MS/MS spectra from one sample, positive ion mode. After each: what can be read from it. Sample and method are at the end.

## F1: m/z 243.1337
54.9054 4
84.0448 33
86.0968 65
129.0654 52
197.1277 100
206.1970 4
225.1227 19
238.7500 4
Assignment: Likely formula C11H18N2O4 ([M+H]+, ion C11H19N2O4+). Class: Carboxylic acids and derivatives. RT = 9.8 min.
Peaks:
- 84.0448 C4H6NO+
- 86.0968 C5H12N+
- 129.0654 C5H9N2O2+
- 197.1277 C10H17N2O2+ (CH2O2 lost)
- 225.1227 C11H17N2O3+ (H2O lost)
Chance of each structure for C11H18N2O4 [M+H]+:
- 0.07 3-(5-butan-2-yl-3,6-dioxopiperazin-2-yl)propanoic acid, CCC(C)C1NC(=O)C(CCC(=O)O)NC1=O
- 0.06 PyroglutamylIsoleucine, CCC(C)C(NC(=O)C1CCC(=O)N1)C(=O)O
- 0.05 Pyroglutamylleucine, CC(C)CC(NC(=O)C1CCC(=O)N1)C(=O)O
- 0.82 not listed

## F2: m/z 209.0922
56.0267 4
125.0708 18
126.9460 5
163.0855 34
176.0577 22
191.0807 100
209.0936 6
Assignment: Likely formula C10H12N2O3 ([M+H]+, ion C10H13N2O3+). RT = 9.8 min.
Peaks:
- 125.0708 C6H9N2O+ (C4H4O2 lost)
- 163.0855 C9H11N2O+ (CH2O2 lost)
- 191.0807 C10H11N2O2+ (H2O lost)
- 209.0936 C10H13N2O3+ (precursor)

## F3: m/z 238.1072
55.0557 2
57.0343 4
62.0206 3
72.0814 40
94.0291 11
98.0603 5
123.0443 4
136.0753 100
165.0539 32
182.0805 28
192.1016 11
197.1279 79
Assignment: Likely formula C12H15NO4 ([M+H]+, ion C12H16NO4+). Class: Carboxylic acids and derivatives. RT = 9.7 min.
Peaks:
- 72.0814 C4H10N+
- 94.0291 C5H4NO+
- 98.0603 C5H8NO+
- 123.0443 C7H7O2+
- 136.0753 C8H10NO+
- 165.0539 C9H9O3+ (C3H7NO lost)
- 182.0805 C9H12NO3+ (C3H4O lost)
- 192.1016 C11H14NO2+ (CH2O2 lost)
Chance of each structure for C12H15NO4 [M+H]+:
- 0.20 3-(4-hydroxyphenyl)-2-(propanoylamino)propanoic acid, CCC(=O)NC(Cc1ccc(O)cc1)C(=O)O
- 0.80 not listed

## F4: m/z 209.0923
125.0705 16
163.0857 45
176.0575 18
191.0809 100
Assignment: Likely formula C10H12N2O3 ([M+H]+, ion C10H13N2O3+). RT = 9.8 min.
Peaks:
- 125.0705 C6H9N2O+ (C4H4O2 lost)
- 163.0857 C9H11N2O+ (CH2O2 lost)
- 191.0809 C10H11N2O2+ (H2O lost)

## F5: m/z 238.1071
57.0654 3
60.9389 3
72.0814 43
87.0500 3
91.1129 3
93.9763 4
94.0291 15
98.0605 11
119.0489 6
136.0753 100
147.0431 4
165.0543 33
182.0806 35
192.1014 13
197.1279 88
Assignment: Likely formula C12H15NO4 ([M+H]+, ion C12H16NO4+). Class: Carboxylic acids and derivatives. RT = 9.8 min.
Peaks:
- 72.0814 C4H10N+
- 94.0291 C5H4NO+
- 98.0605 C5H8NO+
- 119.0489 C8H7O+
- 136.0753 C8H10NO+
- 147.0431 C9H7O2+ (C3H9NO2 lost)
- 165.0543 C9H9O3+ (C3H7NO lost)
- 182.0806 C9H12NO3+ (C3H4O lost)
- 192.1014 C11H14NO2+ (CH2O2 lost)
Chance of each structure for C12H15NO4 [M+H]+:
- 0.20 3-(4-hydroxyphenyl)-2-(propanoylamino)propanoic acid, CCC(=O)NC(Cc1ccc(O)cc1)C(=O)O
- 0.80 not listed

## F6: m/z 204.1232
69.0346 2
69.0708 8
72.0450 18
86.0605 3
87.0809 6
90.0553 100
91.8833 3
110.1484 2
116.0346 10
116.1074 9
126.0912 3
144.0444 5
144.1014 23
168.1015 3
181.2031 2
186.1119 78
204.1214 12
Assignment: The ion is C9H18NO4+. RT = 9.8 min.
Peaks:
- 69.0708 C5H9+
- 72.0450 C3H6NO+
- 87.0809 C5H11O+
- 90.0553 C3H8NO2+
- 116.0346 C4H6NO3+ (C5H12O lost)
- 116.1074 C6H14NO+ (C3H4O3 lost)
- 144.1014 C7H14NO2+ (C2H4O2 lost)
- 186.1119 C9H16NO3+ (H2O lost)
- 204.1214 C9H18NO4+ (precursor)

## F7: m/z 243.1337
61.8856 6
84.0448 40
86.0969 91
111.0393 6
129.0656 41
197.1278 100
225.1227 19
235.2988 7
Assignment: Likely formula C11H18N2O4 ([M+H]+, ion C11H19N2O4+). Class: Carboxylic acids and derivatives. RT = 9.8 min.
Peaks:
- 84.0448 C4H6NO+
- 86.0969 C5H12N+
- 129.0656 C5H9N2O2+
- 197.1278 C10H17N2O2+ (CH2O2 lost)
- 225.1227 C11H17N2O3+ (H2O lost)
Chance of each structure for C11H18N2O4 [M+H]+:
- 0.07 3-(5-butan-2-yl-3,6-dioxopiperazin-2-yl)propanoic acid, CCC(C)C1NC(=O)C(CCC(=O)O)NC1=O
- 0.06 PyroglutamylIsoleucine, CCC(C)C(NC(=O)C1CCC(=O)N1)C(=O)O
- 0.05 Pyroglutamylleucine, CC(C)CC(NC(=O)C1CCC(=O)N1)C(=O)O
- 0.82 not listed

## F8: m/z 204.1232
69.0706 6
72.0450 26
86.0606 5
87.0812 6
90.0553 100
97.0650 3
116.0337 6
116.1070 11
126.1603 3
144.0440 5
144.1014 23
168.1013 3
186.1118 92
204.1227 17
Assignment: The ion is C9H18NO4+. Class: Carboxylic acids and derivatives. RT = 9.8 min.
Peaks:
- 69.0706 C5H9+
- 72.0450 C3H6NO+
- 86.0606 C4H8NO+
- 87.0812 C5H11O+
- 90.0553 C3H8NO2+
- 116.0337 C4H6NO3+ (C5H12O lost)
- 116.1070 C6H14NO+ (C3H4O3 lost)
- 144.1014 C7H14NO2+ (C2H4O2 lost)
- 186.1118 C9H16NO3+ (H2O lost)
- 204.1227 C9H18NO4+ (precursor)

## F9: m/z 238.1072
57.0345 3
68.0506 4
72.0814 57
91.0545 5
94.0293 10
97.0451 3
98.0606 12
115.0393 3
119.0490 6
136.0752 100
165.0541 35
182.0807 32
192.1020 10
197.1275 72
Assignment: Likely formula C12H15NO4 ([M+H]+, ion C12H16NO4+). Class: Carboxylic acids and derivatives. RT = 9.8 min.
Peaks:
- 72.0814 C4H10N+
- 91.0545 C7H7+
- 94.0293 C5H4NO+
- 98.0606 C5H8NO+
- 119.0490 C8H7O+
- 136.0752 C8H10NO+
- 165.0541 C9H9O3+ (C3H7NO lost)
- 182.0807 C9H12NO3+ (C3H4O lost)
- 192.1020 C11H14NO2+ (CH2O2 lost)
Chance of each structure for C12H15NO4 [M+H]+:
- 0.20 3-(4-hydroxyphenyl)-2-(propanoylamino)propanoic acid, CCC(=O)NC(Cc1ccc(O)cc1)C(=O)O
- 0.80 not listed

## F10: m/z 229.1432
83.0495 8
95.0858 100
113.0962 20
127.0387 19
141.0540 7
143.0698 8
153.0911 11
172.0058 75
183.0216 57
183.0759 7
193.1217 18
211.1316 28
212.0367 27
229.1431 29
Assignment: Likely formula C12H20O4 ([M+H]+, ion C12H21O4+). RT = 9.8 min.
Peaks:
- 83.0495 C5H7O+
- 95.0858 C7H11+
- 113.0962 C7H13O+
- 127.0387 C6H7O3+
- 141.0540 C7H9O3+ (C5H12O lost)
- 143.0698 C7H11O3+ (C5H10O lost)
- 153.0911 C9H13O2+ (C3H8O2 lost)
- 193.1217 C12H17O2+ (2 H2O lost)
- 211.1316 C12H19O3+ (H2O lost)
- 229.1431 C12H21O4+ (precursor)

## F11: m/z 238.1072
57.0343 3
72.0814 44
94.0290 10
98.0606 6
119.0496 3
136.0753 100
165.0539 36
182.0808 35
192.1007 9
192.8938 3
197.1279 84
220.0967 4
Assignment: Likely formula C12H15NO4 ([M+H]+, ion C12H16NO4+). Class: Carboxylic acids and derivatives. RT = 9.8 min.
Peaks:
- 72.0814 C4H10N+
- 94.0290 C5H4NO+
- 98.0606 C5H8NO+
- 136.0753 C8H10NO+
- 165.0539 C9H9O3+ (C3H7NO lost)
- 182.0808 C9H12NO3+ (C3H4O lost)
- 192.1007 C11H14NO2+ (CH2O2 lost)
- 220.0967 C12H14NO3+ (H2O lost)
Chance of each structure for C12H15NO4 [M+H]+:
- 0.20 3-(4-hydroxyphenyl)-2-(propanoylamino)propanoic acid, CCC(=O)NC(Cc1ccc(O)cc1)C(=O)O
- 0.80 not listed

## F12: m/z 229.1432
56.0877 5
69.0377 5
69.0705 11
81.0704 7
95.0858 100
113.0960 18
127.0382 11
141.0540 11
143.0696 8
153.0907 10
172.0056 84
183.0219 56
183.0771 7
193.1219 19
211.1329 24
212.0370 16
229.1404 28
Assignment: Likely formula C12H20O4 ([M+H]+, ion C12H21O4+). RT = 9.8 min.
Peaks:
- 69.0705 C5H9+
- 81.0704 C6H9+
- 95.0858 C7H11+
- 113.0960 C7H13O+
- 127.0382 C6H7O3+
- 141.0540 C7H9O3+ (C5H12O lost)
- 143.0696 C7H11O3+ (C5H10O lost)
- 153.0907 C9H13O2+ (C3H8O2 lost)
- 193.1219 C12H17O2+ (2 H2O lost)
- 211.1329 C12H19O3+ (H2O lost)
- 229.1404 C12H21O4+ (precursor)

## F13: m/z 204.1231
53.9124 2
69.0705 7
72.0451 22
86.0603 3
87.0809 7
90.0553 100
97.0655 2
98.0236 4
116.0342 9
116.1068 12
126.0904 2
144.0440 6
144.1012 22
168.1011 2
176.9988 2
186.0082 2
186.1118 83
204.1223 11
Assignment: The ion is C9H18NO4+. Class: Carboxylic acids and derivatives. RT = 9.8 min.
Peaks:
- 69.0705 C5H9+
- 72.0451 C3H6NO+
- 87.0809 C5H11O+
- 90.0553 C3H8NO2+
- 116.0342 C4H6NO3+ (C5H12O lost)
- 116.1068 C6H14NO+ (C3H4O3 lost)
- 144.1012 C7H14NO2+ (C2H4O2 lost)
- 186.1118 C9H16NO3+ (H2O lost)
- 204.1223 C9H18NO4+ (precursor)

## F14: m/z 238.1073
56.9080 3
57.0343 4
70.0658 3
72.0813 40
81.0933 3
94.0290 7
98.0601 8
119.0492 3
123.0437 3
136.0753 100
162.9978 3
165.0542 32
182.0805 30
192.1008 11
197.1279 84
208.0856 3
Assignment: Likely formula C12H15NO4 ([M+H]+, ion C12H16NO4+). Class: Carboxylic acids and derivatives. RT = 9.7 min.
Peaks:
- 72.0813 C4H10N+
- 94.0290 C5H4NO+
- 98.0601 C5H8NO+
- 136.0753 C8H10NO+
- 165.0542 C9H9O3+ (C3H7NO lost)
- 182.0805 C9H12NO3+ (C3H4O lost)
- 192.1008 C11H14NO2+ (CH2O2 lost)
Chance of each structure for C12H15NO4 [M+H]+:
- 0.20 3-(4-hydroxyphenyl)-2-(propanoylamino)propanoic acid, CCC(=O)NC(Cc1ccc(O)cc1)C(=O)O
- 0.80 not listed

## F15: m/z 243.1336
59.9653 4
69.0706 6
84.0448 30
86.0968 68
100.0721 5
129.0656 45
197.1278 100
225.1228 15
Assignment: Likely formula C11H18N2O4 ([M+H]+, ion C11H19N2O4+). RT = 9.8 min.
Peaks:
- 69.0706 C5H9+
- 84.0448 C4H6NO+
- 86.0968 C5H12N+
- 129.0656 C5H9N2O2+
- 197.1278 C10H17N2O2+ (CH2O2 lost)
- 225.1228 C11H17N2O3+ (H2O lost)
Chance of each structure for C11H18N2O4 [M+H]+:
- 0.07 3-(5-butan-2-yl-3,6-dioxopiperazin-2-yl)propanoic acid, CCC(C)C1NC(=O)C(CCC(=O)O)NC1=O
- 0.06 PyroglutamylIsoleucine, CCC(C)C(NC(=O)C1CCC(=O)N1)C(=O)O
- 0.05 Pyroglutamylleucine, CC(C)CC(NC(=O)C1CCC(=O)N1)C(=O)O
- 0.82 not listed

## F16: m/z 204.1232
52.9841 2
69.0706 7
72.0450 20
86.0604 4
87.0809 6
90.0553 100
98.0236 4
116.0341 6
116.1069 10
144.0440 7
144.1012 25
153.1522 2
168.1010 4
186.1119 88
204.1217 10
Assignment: The ion is C9H18NO4+. Class: Carboxylic acids and derivatives. RT = 9.7 min.
Peaks:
- 69.0706 C5H9+
- 72.0450 C3H6NO+
- 86.0604 C4H8NO+
- 87.0809 C5H11O+
- 90.0553 C3H8NO2+
- 98.0236 C4H4NO2+
- 116.0341 C4H6NO3+ (C5H12O lost)
- 116.1069 C6H14NO+ (C3H4O3 lost)
- 144.1012 C7H14NO2+ (C2H4O2 lost)
- 168.1010 C9H14NO2+ (2 H2O lost)
- 186.1119 C9H16NO3+ (H2O lost)
- 204.1217 C9H18NO4+ (precursor)

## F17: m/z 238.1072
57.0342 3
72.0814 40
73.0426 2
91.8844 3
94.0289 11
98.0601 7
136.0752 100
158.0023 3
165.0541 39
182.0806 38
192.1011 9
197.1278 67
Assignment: Likely formula C12H15NO4 ([M+H]+, ion C12H16NO4+). Class: Carboxylic acids and derivatives. RT = 9.8 min.
Peaks:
- 72.0814 C4H10N+
- 94.0289 C5H4NO+
- 98.0601 C5H8NO+
- 136.0752 C8H10NO+
- 165.0541 C9H9O3+ (C3H7NO lost)
- 182.0806 C9H12NO3+ (C3H4O lost)
- 192.1011 C11H14NO2+ (CH2O2 lost)
Chance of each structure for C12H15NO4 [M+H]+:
- 0.20 3-(4-hydroxyphenyl)-2-(propanoylamino)propanoic acid, CCC(=O)NC(Cc1ccc(O)cc1)C(=O)O
- 0.80 not listed

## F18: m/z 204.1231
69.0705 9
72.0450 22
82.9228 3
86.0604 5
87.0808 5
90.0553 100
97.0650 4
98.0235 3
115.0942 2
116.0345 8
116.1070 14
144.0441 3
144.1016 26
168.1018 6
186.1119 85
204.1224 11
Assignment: The ion is C9H18NO4+. Class: Carboxylic acids and derivatives. RT = 9.8 min.
Peaks:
- 69.0705 C5H9+
- 72.0450 C3H6NO+
- 86.0604 C4H8NO+
- 87.0808 C5H11O+
- 90.0553 C3H8NO2+
- 116.0345 C4H6NO3+ (C5H12O lost)
- 116.1070 C6H14NO+ (C3H4O3 lost)
- 144.1016 C7H14NO2+ (C2H4O2 lost)
- 168.1018 C9H14NO2+ (2 H2O lost)
- 186.1119 C9H16NO3+ (H2O lost)
- 204.1224 C9H18NO4+ (precursor)

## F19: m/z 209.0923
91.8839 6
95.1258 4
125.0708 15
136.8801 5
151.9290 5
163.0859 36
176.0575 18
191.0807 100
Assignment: Likely formula C10H12N2O3 ([M+H]+, ion C10H13N2O3+). RT = 9.8 min.
Peaks:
- 125.0708 C6H9N2O+ (C4H4O2 lost)
- 163.0859 C9H11N2O+ (CH2O2 lost)
- 191.0807 C10H11N2O2+ (H2O lost)

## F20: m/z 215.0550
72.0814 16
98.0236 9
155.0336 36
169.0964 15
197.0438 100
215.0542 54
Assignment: Likely formula C9H10O6 ([M+H]+, ion C9H11O6+). RT = 9.7 min.
Peaks:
- 155.0336 C7H7O4+ (C2H4O2 lost)
- 197.0438 C9H9O5+ (H2O lost)
- 215.0542 C9H11O6+ (precursor)

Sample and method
Sample origin: Streptomyces coelicolor
Acquired on: Diones UltiMate 3000
Preparation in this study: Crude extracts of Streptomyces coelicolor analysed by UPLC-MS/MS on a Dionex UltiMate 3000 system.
Study: Streptomyces data August 2019
Repository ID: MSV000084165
